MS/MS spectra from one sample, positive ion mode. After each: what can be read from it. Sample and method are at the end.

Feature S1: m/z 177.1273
67.0545 (9, C5H7+), 69.0702 (2, C5H9+), 72.9371 (2), 79.0543 (15, C6H7+), 81.0336 (3, C5H5O+), 81.0700 (14, C6H9+), 83.0493 (4, C5H7O+), 83.0852 (3, C6H11+), 91.0542 (14, C7H7+), 93.0699 (24, C7H9+), 95.0491 (5, C6H7O+), 95.0853 (2, C7H11+), 97.0650 (3, C6H9O+), 105.0699 (8, C8H9+), 107.0491 (24, C7H7O+), 107.0856 (14, C8H11+), 108.0878 (2), 117.0701 (20, C9H9+), 119.0493 (5, C8H7O+), 121.0645 (8, C8H9O+), 121.1012 (9, C9H13+), 128.9505 (5), 131.0487 (3), 131.0856 (20, C10H11+), 133.0649 (3, C9H9O+), 133.1009 (9, C10H13+), 135.0803 (5, C9H11O+), 135.1166 (5, C10H15+), 135.9271 (2), 146.9617 (4), 149.0234 (21), 149.0961 (10, C10H13O+), 149.1327 (11, C11H17+), 153.9370 (11), 159.1172 (18, C12H15+), 177.1273 (100, C12H17O+ (precursor))
Call: The ion is C12H17O+. (p = 1.00). Elutes at 5.0 min.

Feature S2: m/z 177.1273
55.0183 (4, C3H3O+), 67.0546 (7, C5H7+), 69.0704 (1, C5H9+), 79.0544 (12, C6H7+), 81.0336 (2, C5H5O+), 81.0700 (11, C6H9+), 83.0493 (2, C5H7O+), 83.0855 (2, C6H11+), 91.0544 (10, C7H7+), 93.0700 (22, C7H9+), 95.0491 (2, C6H7O+), 95.0855 (6, C7H11+), 97.0647 (4, C6H9O+), 105.0701 (7, C8H9+), 107.0492 (7, C7H7O+), 107.0856 (11, C8H11+), 117.0699 (11, C9H9+), 119.0490 (3, C8H7O+), 119.0855 (3, C9H11+), 121.0647 (5, C8H9O+), 121.1013 (10, C9H13+), 128.9503 (1), 131.0858 (10, C10H11+), 133.1012 (16, C10H13+), 135.0804 (7, C9H11O+), 135.1168 (5, C10H15+), 135.9263 (2), 135.9458 (1), 149.0959 (4, C10H13O+), 149.1326 (12, C11H17+), 153.9371 (5), 153.9923 (2), 154.9732 (1), 159.0804 (1), 159.1169 (23, C12H15+), 177.1274 (100, C12H17O+ (precursor))
Call: The ion is C12H17O+. (p = 1.00). Elutes at 5.7 min.

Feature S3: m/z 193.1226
55.0546 (3, C4H7+), 58.0655 (9), 67.0546 (7, C5H7+), 69.0701 (2, C5H9+), 70.9580 (3), 71.0858 (3, C5H11+), 79.0545 (4, C6H7+), 81.0338 (15, C5H5O+), 81.0700 (7, C6H9+), 83.0858 (2, C6H11+), 91.0541 (7, C7H7+), 93.0700 (6, C7H9+), 95.0491 (12, C6H7O+), 95.0854 (6, C7H11+), 105.0700 (8, C8H9+), 107.0491 (2, C7H7O+), 109.0647 (7, C7H9O+), 109.1012 (3, C8H13+), 111.9685 (19), 119.0856 (12, C9H11+), 123.0441 (12, C7H7O2+), 123.0799 (3, C8H11O+), 129.9791 (6), 131.0856 (3, C10H11+), 133.0652 (3, C9H9O+), 133.1012 (12, C10H13+), 135.0441 (31, C8H7O2+), 146.9735 (15), 147.1169 (4, C11H15+), 149.0959 (3, C10H13O+), 151.1116 (3, C10H15O+), 165.1287 (2), 169.9904 (14), 175.1115 (2, C12H15O+), 175.1478 (2), 193.1223 (100, C12H17O2+ (precursor))
Call: The ion is C12H17O2+. (p = 0.98). Elutes at 6.0 min.
Possible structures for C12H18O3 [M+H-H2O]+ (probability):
  2-furan-octanoic acid, O=C(O)CCCCCCCc1ccco1 46%
  Jasmonic acid, CCC=CCC1C(=O)CCC1CC(=O)O 5%
  something else 49%

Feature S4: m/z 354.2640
55.0549 (4), 60.0449 (3), 67.0546 (11, C5H7+), 69.0702 (7, C5H9+), 71.0860 (13, C5H11+), 79.0543 (5, C6H7+), 81.0701 (16, C6H9+), 83.0858 (10, C6H11+), 91.0542 (4, C7H7+), 93.0698 (18, C7H9+), 95.0856 (12, C7H11+), 97.1011 (5, C7H13+), 99.0806 (10, C6H11O+), 107.0855 (15, C8H11+), 109.1012 (10, C8H13+), 111.0799 (3), 119.0856 (4, C9H11+), 121.1011 (5, C9H13+), 133.1012 (3), 135.1168 (5, C10H15+), 138.1279 (3), 145.1010 (3), 147.1169 (4, C11H15+), 151.1123 (3), 161.1327 (9, C12H17+), 163.1490 (3), 177.1270 (3), 259.2060 (11, C18H27O+), 276.2321 (25, C18H30NO+), 277.2155 (22, C18H29O2+), 292.2262 (5, C18H30NO2+), 294.2426 (100, C18H32NO2+), 294.2750 (4), 295.2492 (3), 336.2533 (10, C20H34NO3+), 354.2655 (30, C20H36NO4+ (precursor))
Call: The ion is C20H36NO4+. (p = 1.00). Elutes at 5.2 min.

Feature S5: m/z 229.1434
55.0547 (2), 57.0340 (13, C3H5O+), 59.0496 (4, C3H7O+), 67.0546 (61, C5H7+), 71.0494 (4), 81.0701 (8, C6H9+), 83.0857 (6, C6H11+), 85.0650 (2), 91.0543 (4, C7H7+), 93.0700 (3), 95.0855 (6, C7H11+), 109.1012 (100, C8H13+), 110.1047 (3), 111.0804 (4, C7H11O+), 119.0855 (9, C9H11+), 137.0960 (6, C9H13O+), 155.1066 (11, C9H15O2+), 173.1173 (27, C9H17O3+), 229.1434 (30, C12H21O4+ (precursor))
Call: C12H21O4+; most likely C12H20O4 as [M+H]+. No structure assigned. (p = 0.96). Elutes at 5.2 min.

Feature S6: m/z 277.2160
55.0547 (9, C4H7+), 67.0546 (20, C5H7+), 69.0702 (10, C5H9+), 71.0859 (6, C5H11+), 79.0544 (24, C6H7+), 81.0701 (25, C6H9+), 83.0857 (8, C6H11+), 91.0542 (9, C7H7+), 93.0699 (45, C7H9+), 95.0855 (21, C7H11+), 97.0648 (4, C6H9O+), 97.1012 (4, C7H13+), 99.0804 (4, C6H11O+), 105.0699 (11, C8H9+), 107.0855 (31, C8H11+), 109.1012 (12, C8H13+), 119.0856 (10, C9H11+), 121.1011 (27, C9H13+), 123.1169 (4, C9H15+), 131.0856 (4, C10H11+), 133.1011 (11, C10H13+), 135.1168 (32, C10H15+), 145.1012 (5, C11H13+), 147.1168 (11, C11H15+), 149.1325 (20, C11H17+), 151.1118 (5, C10H15O+), 159.1170 (4, C12H15+), 161.1326 (10, C12H17+), 163.1118 (5, C11H15O+), 163.1481 (7, C12H19+), 175.1483 (5, C13H19+), 185.1325 (4), 221.1540 (4, C14H21O2+), 241.1947 (5, C18H25+), 259.2055 (11, C18H27O+), 277.2160 (100, C18H29O2+ (precursor))
Call: The ion is C18H29O2+. (p = 1.00). Elutes at 5.8 min.

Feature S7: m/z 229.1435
55.0547 (4), 57.0339 (14, C3H5O+), 59.0496 (4, C3H7O+), 67.0546 (67, C5H7+), 71.0492 (3), 71.0859 (5, C5H11+), 81.0701 (8, C6H9+), 83.0856 (7, C6H11+), 86.0060 (5), 91.0540 (4, C7H7+), 93.0696 (3), 95.0855 (8, C7H11+), 99.0805 (5, C6H11O+), 109.1012 (100, C8H13+), 110.1042 (4), 111.0805 (4, C7H11O+), 119.0856 (8, C9H11+), 132.0112 (10), 137.0961 (5, C9H13O+), 155.1064 (9, C9H15O2+), 173.1172 (22, C9H17O3+), 229.1424 (30, C12H21O4+ (precursor))
Call: C12H21O4+; most likely C12H20O4 as [M+H]+. No structure assigned. (p = 0.95). Elutes at 4.7 min.

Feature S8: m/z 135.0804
65.0389 (2), 67.0547 (3), 79.0545 (8, C6H7+), 91.0543 (14, C7H7+), 93.0700 (6, C7H9+), 105.0700 (12, C8H9+), 107.0856 (100, C8H11+), 108.0889 (5), 109.0649 (4), 135.0804 (13, C9H11O+ (precursor))
Call: The ion is C9H11O+. Likely class: Benzene and substituted derivatives. (p = 1.00). Elutes at 5.5 min.

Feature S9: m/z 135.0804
55.0185 (17, C3H3O+), 55.0549 (3, C4H7+), 55.9350 (22), 67.0548 (12, C5H7+), 71.9297 (4), 72.9377 (16), 76.9335 (14), 79.0544 (53, C6H7+), 81.0340 (3, C5H5O+), 81.0703 (4, C6H9+), 90.9481 (13), 91.0543 (48, C7H7+), 92.0577 (4), 93.0699 (48, C7H9+), 94.8998 (4), 94.9438 (5), 95.0498 (4, C6H7O+), 105.0698 (10, C8H9+), 106.0735 (6), 107.0493 (29, C7H7O+), 107.0856 (54, C8H11+), 107.9507 (5), 115.0542 (5), 117.0707 (11, C9H9+), 117.9600 (18), 118.0726 (3), 118.9681 (4), 119.0496 (12, C8H7O+), 120.0391 (3), 123.9456 (3), 125.9611 (6), 135.0804 (100, C9H11O+ (precursor))
Call: The ion is C9H11O+. (p = 1.00). Elutes at 4.7 min.

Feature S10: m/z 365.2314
55.0184 (3, C3H3O+), 55.0548 (2, C4H7+), 67.0545 (6, C5H7+), 69.0702 (3, C5H9+), 71.0857 (4, C5H11+), 79.0543 (3, C6H7+), 81.0338 (3, C5H5O+), 81.0699 (4, C6H9+), 85.0650 (13, C5H9O+), 91.0540 (5, C7H7+), 93.0697 (4, C7H9+), 95.0492 (12, C6H7O+), 95.0853 (5, C7H11+), 105.0700 (3, C8H9+), 107.0491 (3, C7H7O+), 107.0854 (4, C8H11+), 111.0439 (2, C6H7O2+), 117.0700 (2, C9H9+), 119.0853 (4, C9H11+), 123.0803 (8, C8H11O+), 125.0959 (2, C8H13O+), 127.0753 (9, C7H11O2+), 131.0853 (5, C10H11+), 133.0647 (5, C9H9O+), 133.1013 (5, C10H13+), 135.0806 (5, C9H11O+), 137.0960 (4, C9H13O+), 149.0961 (14, C10H13O+), 151.1119 (2, C10H15O+), 175.1117 (5, C12H15O+), 177.0912 (21, C11H13O2+), 195.1006 (2, C11H15O3+), 245.1903 (2, C17H25O+), 273.1844 (7, C18H25O2+), 347.2220 (6, C21H31O4+), 365.2303 (100, C21H33O5+ (precursor))
Call: Ion formula probably C21H33O5+. This ion alone may not settle the call. (p = 0.81). Elutes at 5.8 min.

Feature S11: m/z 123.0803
55.0547 (2), 55.9349 (7), 56.9653 (32), 67.0546 (34, C5H7+), 70.0129 (21), 71.9297 (3), 72.9374 (84), 79.0181 (100, C5H3O+), 79.0543 (12, C6H7+), 80.0496 (3), 81.0338 (2), 81.0701 (60, C6H9+), 82.0140 (3), 88.0232 (34), 89.9399 (2), 90.9478 (38), 93.0698 (5, C7H9+), 95.0494 (10, C6H7O+), 95.0856 (23, C7H11+), 99.9480 (7), 100.0244 (11), 105.0696 (2), 108.9582 (3), 113.9637 (11), 118.0352 (3), 123.0805 (91, C8H11O+ (precursor))
Call: C8H11O+; most likely C8H10O as [M+H]+. No structure assigned. (p = 0.99). Elutes at 6.0 min.

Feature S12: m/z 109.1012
55.0547 (8, C4H7+), 65.0390 (2), 67.0546 (100, C5H7+), 68.0579 (2), 69.0702 (4), 77.9990 (3), 79.0544 (6, C6H7+), 81.0700 (29, C6H9+), 87.0041 (15), 107.0855 (4), 109.1012 (85, C8H13+ (precursor))
Call: The ion is C8H13+. (p = 1.00). Elutes at 5.7 min.

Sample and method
Organism or sample type: Mus musculus
Mass spectrometer: Q Exactive
Method: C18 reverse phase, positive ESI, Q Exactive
Extract: methanol-water (1:1)
Material: kidney
Sex: female
Data set: ABX 3D Mouse Plates 17-21
Keywords: Antibiotics, mouse models
